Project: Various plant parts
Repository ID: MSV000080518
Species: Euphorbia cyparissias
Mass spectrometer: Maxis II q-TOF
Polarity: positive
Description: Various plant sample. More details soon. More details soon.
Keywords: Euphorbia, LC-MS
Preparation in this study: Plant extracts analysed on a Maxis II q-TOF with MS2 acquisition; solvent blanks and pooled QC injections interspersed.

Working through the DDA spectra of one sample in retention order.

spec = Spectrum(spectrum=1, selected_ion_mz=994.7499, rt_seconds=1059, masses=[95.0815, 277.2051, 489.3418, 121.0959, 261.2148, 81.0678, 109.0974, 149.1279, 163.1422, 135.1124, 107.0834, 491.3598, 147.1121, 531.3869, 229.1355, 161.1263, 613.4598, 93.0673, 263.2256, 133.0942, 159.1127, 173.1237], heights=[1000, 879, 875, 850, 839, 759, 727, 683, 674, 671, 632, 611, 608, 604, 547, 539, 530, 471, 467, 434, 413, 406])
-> Unassigned.

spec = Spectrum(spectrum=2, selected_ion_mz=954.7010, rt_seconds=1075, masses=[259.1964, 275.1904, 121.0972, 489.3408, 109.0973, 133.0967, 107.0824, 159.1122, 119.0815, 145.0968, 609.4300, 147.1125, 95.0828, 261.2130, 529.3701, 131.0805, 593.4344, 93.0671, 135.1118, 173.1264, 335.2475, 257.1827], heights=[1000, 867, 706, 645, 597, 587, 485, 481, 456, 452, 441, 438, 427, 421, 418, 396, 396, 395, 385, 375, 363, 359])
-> No confident match or formula.

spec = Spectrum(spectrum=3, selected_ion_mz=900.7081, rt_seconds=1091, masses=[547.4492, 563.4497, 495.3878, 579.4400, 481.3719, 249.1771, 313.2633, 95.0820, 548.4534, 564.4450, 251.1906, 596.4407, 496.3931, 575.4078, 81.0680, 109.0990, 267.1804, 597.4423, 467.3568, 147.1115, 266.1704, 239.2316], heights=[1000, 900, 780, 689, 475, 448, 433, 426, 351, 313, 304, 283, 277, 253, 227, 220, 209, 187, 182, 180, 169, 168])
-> No confident match or formula.

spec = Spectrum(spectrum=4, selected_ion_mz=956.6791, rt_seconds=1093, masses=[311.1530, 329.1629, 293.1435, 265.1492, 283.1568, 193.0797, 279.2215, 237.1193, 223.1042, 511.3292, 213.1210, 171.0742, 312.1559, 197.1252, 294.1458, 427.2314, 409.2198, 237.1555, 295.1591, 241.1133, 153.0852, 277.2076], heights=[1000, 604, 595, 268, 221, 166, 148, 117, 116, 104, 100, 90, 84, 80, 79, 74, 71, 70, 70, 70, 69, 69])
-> No confident match or formula.

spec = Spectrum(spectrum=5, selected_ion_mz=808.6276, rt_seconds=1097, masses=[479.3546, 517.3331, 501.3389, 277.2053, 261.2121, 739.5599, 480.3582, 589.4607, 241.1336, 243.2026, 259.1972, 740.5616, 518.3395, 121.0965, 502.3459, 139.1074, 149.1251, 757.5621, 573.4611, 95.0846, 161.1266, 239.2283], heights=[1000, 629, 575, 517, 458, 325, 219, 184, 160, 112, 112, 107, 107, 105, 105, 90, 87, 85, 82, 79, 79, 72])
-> No confident match or formula.

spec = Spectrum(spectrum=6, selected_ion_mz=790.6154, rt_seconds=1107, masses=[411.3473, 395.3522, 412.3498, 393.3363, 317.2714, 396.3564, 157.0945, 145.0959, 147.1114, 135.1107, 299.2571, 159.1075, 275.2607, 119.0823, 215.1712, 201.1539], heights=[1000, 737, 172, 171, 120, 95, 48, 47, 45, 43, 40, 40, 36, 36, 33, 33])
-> Unknown.

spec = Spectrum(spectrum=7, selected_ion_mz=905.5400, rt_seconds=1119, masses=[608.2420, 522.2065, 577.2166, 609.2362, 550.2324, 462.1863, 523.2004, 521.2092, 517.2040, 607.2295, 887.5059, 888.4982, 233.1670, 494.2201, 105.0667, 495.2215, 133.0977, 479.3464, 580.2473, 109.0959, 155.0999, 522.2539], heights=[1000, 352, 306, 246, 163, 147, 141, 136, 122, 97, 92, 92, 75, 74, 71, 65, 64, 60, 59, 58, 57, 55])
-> No annotation.

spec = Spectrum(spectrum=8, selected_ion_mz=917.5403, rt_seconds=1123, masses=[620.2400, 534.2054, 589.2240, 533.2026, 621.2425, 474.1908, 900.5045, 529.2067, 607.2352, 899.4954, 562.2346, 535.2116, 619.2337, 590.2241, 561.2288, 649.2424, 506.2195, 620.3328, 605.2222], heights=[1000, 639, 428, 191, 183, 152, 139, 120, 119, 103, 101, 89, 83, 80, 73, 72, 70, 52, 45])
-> No annotation.

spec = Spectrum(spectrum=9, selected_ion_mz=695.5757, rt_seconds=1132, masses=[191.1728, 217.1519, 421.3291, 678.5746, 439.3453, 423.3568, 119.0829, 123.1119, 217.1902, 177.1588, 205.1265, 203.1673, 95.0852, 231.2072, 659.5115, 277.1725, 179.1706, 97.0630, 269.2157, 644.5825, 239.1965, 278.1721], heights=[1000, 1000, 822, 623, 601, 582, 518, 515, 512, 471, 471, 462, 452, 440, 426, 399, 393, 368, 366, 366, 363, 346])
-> Unknown.

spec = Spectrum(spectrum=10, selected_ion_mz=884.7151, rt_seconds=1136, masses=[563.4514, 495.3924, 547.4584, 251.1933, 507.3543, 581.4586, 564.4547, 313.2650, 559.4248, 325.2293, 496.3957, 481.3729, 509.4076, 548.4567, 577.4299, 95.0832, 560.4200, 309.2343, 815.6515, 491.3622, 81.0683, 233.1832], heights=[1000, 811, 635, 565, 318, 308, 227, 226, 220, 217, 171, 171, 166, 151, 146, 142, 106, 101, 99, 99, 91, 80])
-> No confident match or formula.

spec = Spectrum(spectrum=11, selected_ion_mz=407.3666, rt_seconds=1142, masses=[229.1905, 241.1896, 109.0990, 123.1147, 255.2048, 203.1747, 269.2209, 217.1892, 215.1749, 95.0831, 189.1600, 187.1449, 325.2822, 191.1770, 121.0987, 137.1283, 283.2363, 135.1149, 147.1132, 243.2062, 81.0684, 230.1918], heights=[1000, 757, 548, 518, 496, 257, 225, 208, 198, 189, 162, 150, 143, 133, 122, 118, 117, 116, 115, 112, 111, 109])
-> Not annotated.

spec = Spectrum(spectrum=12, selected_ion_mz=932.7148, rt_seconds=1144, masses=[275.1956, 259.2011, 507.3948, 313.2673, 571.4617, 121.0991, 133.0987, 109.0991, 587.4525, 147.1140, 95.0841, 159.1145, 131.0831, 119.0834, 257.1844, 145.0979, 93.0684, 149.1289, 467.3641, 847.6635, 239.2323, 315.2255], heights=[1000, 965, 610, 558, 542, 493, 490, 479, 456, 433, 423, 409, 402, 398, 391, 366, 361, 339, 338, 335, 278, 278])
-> No confident match or formula.

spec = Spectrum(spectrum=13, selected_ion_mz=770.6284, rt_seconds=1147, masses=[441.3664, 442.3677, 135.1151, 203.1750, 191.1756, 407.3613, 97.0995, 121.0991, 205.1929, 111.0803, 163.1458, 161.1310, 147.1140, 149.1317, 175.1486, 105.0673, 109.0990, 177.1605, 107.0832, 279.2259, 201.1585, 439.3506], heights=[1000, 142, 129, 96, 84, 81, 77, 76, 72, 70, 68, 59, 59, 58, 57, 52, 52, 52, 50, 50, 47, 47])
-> Unknown.

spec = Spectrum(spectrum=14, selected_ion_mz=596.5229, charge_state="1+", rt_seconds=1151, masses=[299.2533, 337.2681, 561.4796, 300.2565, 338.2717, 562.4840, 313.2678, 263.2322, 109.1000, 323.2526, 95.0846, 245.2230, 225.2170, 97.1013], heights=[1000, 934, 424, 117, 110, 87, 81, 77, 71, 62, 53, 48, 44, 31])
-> The ion is best explained as C36H70NO5+.
Assigned peaks: 95.0846 = C7H11+; 109.1000 = C8H13+; 245.2230 = C18H29+

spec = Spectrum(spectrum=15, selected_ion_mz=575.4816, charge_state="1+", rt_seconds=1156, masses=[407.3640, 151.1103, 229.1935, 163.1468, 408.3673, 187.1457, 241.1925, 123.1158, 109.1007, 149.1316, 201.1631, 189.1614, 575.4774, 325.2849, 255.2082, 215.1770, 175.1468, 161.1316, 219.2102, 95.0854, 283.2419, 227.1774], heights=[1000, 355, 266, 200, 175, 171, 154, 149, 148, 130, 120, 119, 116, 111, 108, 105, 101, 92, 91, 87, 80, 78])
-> Composition C40H63O2+; not identified further.
Assigned peaks: 95.0854 = C7H11+; 109.1007 = C8H13+; 123.1158 = C9H15+; 149.1316 = C11H17+; 151.1103 = C10H15O+; 161.1316 = C12H17+; 163.1468 = C12H19+; 175.1468 = C13H19+; 187.1457 = C14H19+; 189.1614 = C14H21+; 201.1631 = C15H21+; 215.1770 = C16H23+; 219.2102 = C16H27+; 227.1774 = C17H23+; 229.1935 = C17H25+; 241.1925 = C18H25+; 255.2082 = C19H27+; 283.2419 = C21H31+; 325.2849 = C24H37+; 407.3640 = C30H47+; 575.4774 = C40H63O2+ precursor

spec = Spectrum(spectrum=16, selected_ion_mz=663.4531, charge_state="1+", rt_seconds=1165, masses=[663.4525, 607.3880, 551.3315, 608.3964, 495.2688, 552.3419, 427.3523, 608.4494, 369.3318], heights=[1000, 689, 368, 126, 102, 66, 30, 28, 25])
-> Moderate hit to Tris(2,4-di-tert-butylphenyl)phosphate, CC(C)(C)c1ccc(OP(=O)(Oc2ccc(C(C)(C)C)cc2C(C)(C)C)Oc2ccc(C(C)(C)C)cc2C(C)(C)C)c(C(C)(C)C)c1; C42H63O4P as [M+H]+. The formula is firmer than the structure.
Assigned peaks: 495.2688 = C30H40O4P+; 551.3315 = C34H48O4P+; 607.3880 = C38H56O4P+ (loss of C4H8); 663.4525 = C42H64O4P+ precursor

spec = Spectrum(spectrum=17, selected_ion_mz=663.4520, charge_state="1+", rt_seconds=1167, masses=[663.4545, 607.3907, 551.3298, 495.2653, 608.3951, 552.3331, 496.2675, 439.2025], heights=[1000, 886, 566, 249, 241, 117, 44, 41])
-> C42H63O4P, seen as [M+H]+. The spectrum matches Tris(2,4-di-tert-butylphenyl)phosphate, CC(C)(C)c1ccc(OP(=O)(Oc2ccc(C(C)(C)C)cc2C(C)(C)C)Oc2ccc(C(C)(C)C)cc2C(C)(C)C)c(C(C)(C)C)c1 (MSI level 2).
Assigned peaks: 439.2025 = C26H32O4P+; 495.2653 = C30H40O4P+; 551.3298 = C34H48O4P+; 607.3907 = C38H56O4P+ (loss of C4H8); 663.4545 = C42H64O4P+ precursor

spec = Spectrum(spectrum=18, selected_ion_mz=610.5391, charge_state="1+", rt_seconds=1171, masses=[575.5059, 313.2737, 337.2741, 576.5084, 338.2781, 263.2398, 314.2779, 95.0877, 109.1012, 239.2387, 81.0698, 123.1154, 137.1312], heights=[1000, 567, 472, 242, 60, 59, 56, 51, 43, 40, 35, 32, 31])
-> [M+NH4]+ of DG 16:0_18:2, C37H68O5 (rule-based lipid annotation).
Assigned peaks: 109.1012 = C8H13+; 313.2737 = C19H37O3+; 337.2741 = C21H37O3+; 575.5059 = C37H67O4+ (loss of H2O + NH3)

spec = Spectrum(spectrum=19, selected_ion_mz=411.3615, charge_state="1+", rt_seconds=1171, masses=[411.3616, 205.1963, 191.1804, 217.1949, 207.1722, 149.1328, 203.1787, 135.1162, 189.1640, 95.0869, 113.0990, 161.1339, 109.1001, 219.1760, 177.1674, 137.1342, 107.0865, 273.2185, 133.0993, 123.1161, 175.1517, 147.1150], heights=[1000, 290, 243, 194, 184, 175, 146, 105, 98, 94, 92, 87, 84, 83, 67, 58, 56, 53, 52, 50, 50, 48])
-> Composition C29H47O+; not identified further.
Assigned peaks: 95.0869 = C7H11+; 107.0865 = C8H11+; 109.1001 = C8H13+; 123.1161 = C9H15+; 135.1162 = C10H15+; 147.1150 = C11H15+; 149.1328 = C11H17+; 161.1339 = C12H17+; 189.1640 = C14H21+; 191.1804 = C14H23+; 203.1787 = C15H23+; 205.1963 = C15H25+; 207.1722 = C14H23O+; 217.1949 = C16H25+; 219.1760 = C15H23O+; 273.2185 = C19H29O+; 411.3616 = C29H47O+ precursor

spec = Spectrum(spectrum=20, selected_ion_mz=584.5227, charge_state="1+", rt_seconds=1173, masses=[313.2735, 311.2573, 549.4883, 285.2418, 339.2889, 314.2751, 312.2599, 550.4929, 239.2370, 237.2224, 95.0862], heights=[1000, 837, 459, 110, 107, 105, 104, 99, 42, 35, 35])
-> DG 16:0_16:1, C35H66O5, [M+NH4]+; diacylglycerol by its class-specific fragments.
Assigned peaks: 239.2370 = C16H31O+; 285.2418 = C17H33O3+; 311.2573 = C19H35O3+; 313.2735 = C19H37O3+; 339.2889 = C21H39O3+; 549.4883 = C35H65O4+ (loss of H2O + NH3)

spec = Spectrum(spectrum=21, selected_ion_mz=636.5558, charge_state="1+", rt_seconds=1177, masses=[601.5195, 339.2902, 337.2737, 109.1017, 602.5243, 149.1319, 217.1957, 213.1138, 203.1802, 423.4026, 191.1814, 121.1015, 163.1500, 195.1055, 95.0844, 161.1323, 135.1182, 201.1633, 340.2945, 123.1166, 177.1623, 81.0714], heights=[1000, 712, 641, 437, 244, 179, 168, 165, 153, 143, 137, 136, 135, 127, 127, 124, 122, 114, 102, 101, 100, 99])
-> DG 18:1_18:2, C39H70O5, [M+NH4]+; diacylglycerol by its class-specific fragments.
Assigned peaks: 81.0714 = C6H9+; 95.0844 = C7H11+; 109.1017 = C8H13+; 123.1166 = C9H15+; 135.1182 = C10H15+; 149.1319 = C11H17+; 161.1323 = C12H17+; 177.1623 = C13H21+; 201.1633 = C15H21+; 203.1802 = C15H23+; 217.1957 = C16H25+; 337.2737 = C21H37O3+; 339.2902 = C21H39O3+; 601.5195 = C39H69O4+ (loss of H2O + NH3)

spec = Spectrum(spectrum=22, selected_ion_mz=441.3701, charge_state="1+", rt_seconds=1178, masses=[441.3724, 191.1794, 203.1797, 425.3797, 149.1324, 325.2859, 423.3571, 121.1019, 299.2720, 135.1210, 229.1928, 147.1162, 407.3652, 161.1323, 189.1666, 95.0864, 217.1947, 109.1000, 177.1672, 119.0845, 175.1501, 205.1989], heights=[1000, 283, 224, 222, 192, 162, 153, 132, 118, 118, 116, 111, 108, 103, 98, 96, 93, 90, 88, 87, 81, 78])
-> Composition C30H49O2+; not identified further. Class: Prenol lipids.
Assigned peaks: 95.0864 = C7H11+; 109.1000 = C8H13+; 119.0845 = C9H11+; 147.1162 = C11H15+; 149.1324 = C11H17+; 161.1323 = C12H17+; 191.1794 = C14H23+; 203.1797 = C15H23+; 217.1947 = C16H25+; 229.1928 = C17H25+; 299.2720 = C22H35+; 325.2859 = C24H37+; 423.3571 = C30H47O+ (loss of H2O); 441.3724 = C30H49O2+ precursor

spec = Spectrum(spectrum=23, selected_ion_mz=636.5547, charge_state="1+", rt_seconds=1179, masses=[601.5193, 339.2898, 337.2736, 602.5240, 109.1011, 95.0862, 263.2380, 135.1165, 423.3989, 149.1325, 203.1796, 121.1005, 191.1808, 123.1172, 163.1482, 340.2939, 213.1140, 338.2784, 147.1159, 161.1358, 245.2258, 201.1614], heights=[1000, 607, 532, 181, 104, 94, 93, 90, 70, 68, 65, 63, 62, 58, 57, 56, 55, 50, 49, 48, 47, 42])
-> DG 18:1_18:2, C39H70O5, [M+NH4]+; diacylglycerol by its class-specific fragments.
Assigned peaks: 95.0862 = C7H11+; 109.1011 = C8H13+; 123.1172 = C9H15+; 135.1165 = C10H15+; 147.1159 = C11H15+; 149.1325 = C11H17+; 163.1482 = C12H19+; 191.1808 = C14H23+; 201.1614 = C15H21+; 203.1796 = C15H23+; 245.2258 = C18H29+; 263.2380 = C18H31O+; 337.2736 = C21H37O3+; 339.2898 = C21H39O3+; 601.5193 = C39H69O4+ (loss of H2O + NH3)

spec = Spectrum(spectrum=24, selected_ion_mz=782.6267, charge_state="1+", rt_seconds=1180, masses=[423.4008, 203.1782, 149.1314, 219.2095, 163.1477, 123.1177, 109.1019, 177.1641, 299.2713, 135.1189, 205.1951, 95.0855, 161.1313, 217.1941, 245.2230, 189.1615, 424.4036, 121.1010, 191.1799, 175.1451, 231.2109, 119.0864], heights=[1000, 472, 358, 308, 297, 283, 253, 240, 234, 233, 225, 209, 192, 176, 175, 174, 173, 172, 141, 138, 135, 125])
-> Likely formula C49H80O6 ([M+NH4]+, ion C49H84NO6+).
Assigned peaks: 95.0855 = C7H11+; 109.1019 = C8H13+; 119.0864 = C9H11+; 123.1177 = C9H15+; 149.1314 = C11H17+; 161.1313 = C12H17+; 163.1477 = C12H19+; 177.1641 = C13H21+; 189.1615 = C14H21+; 191.1799 = C14H23+; 203.1782 = C15H23+; 205.1951 = C15H25+; 217.1941 = C16H25+; 219.2095 = C16H27+; 231.2109 = C17H27+; 245.2230 = C18H29+; 299.2713 = C22H35+; 423.4008 = C31H51+

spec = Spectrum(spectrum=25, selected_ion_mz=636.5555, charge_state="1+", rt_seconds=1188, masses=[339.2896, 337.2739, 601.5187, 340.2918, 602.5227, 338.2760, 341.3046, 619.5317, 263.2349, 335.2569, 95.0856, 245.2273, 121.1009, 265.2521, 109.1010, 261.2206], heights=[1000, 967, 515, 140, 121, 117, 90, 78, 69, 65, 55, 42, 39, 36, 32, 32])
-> Lipid: DG 18:1_18:2 (C39H70O5, [M+NH4]+). Double-bond positions are not determined.
Assigned peaks: 95.0856 = C7H11+; 245.2273 = C18H29+; 263.2349 = C18H31O+; 335.2569 = C21H35O3+; 337.2739 = C21H37O3+; 339.2896 = C21H39O3+; 341.3046 = C21H41O3+; 601.5187 = C39H69O4+ (loss of H2O + NH3); 619.5317 = C39H71O5+ (loss of NH3)

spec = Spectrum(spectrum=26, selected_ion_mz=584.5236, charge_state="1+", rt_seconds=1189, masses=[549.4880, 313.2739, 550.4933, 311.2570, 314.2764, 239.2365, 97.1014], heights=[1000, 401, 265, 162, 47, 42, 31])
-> Head-group and chain ions give diacylglycerol: DG 16:0_16:1, C35H66O5, [M+NH4]+.
Assigned peaks: 239.2365 = C16H31O+; 311.2570 = C19H35O3+; 313.2739 = C19H37O3+; 549.4880 = C35H65O4+ (loss of H2O + NH3)

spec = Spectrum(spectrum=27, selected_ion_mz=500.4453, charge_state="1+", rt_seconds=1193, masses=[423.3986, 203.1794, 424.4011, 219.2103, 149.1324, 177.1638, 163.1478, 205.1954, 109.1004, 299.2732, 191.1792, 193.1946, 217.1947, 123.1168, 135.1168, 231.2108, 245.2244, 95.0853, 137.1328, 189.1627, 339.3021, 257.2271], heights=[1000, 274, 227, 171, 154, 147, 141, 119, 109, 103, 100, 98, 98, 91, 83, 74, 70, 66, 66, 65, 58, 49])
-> Likely formula C33H54O2 ([M+NH4]+, ion C33H58NO2+).
Assigned peaks: 95.0853 = C7H11+; 109.1004 = C8H13+; 123.1168 = C9H15+; 135.1168 = C10H15+; 137.1328 = C10H17+; 149.1324 = C11H17+; 163.1478 = C12H19+; 177.1638 = C13H21+; 189.1627 = C14H21+; 191.1792 = C14H23+; 193.1946 = C14H25+; 203.1794 = C15H23+; 205.1954 = C15H25+; 217.1947 = C16H25+; 219.2103 = C16H27+; 231.2108 = C17H27+; 245.2244 = C18H29+; 257.2271 = C19H29+; 299.2732 = C22H35+; 339.3021 = C25H39+; 423.3986 = C31H51+ (loss of C2H7NO2)

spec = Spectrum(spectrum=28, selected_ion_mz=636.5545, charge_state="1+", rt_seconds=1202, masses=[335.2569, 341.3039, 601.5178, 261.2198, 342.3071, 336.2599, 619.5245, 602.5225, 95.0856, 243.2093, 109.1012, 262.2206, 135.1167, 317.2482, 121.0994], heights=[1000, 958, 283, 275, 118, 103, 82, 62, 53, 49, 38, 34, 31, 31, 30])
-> Level 3: DG 18:0_18:3 | C39H70O5 | [M+NH4]+. Chain lengths come from the fragments; sn-positions and double-bond positions are open.
Assigned peaks: 95.0856 = C7H11+; 243.2093 = C18H27+; 261.2198 = C18H29O+; 335.2569 = C21H35O3+; 341.3039 = C21H41O3+; 601.5178 = C39H69O4+ (loss of H2O + NH3); 619.5245 = C39H71O5+ (loss of NH3)
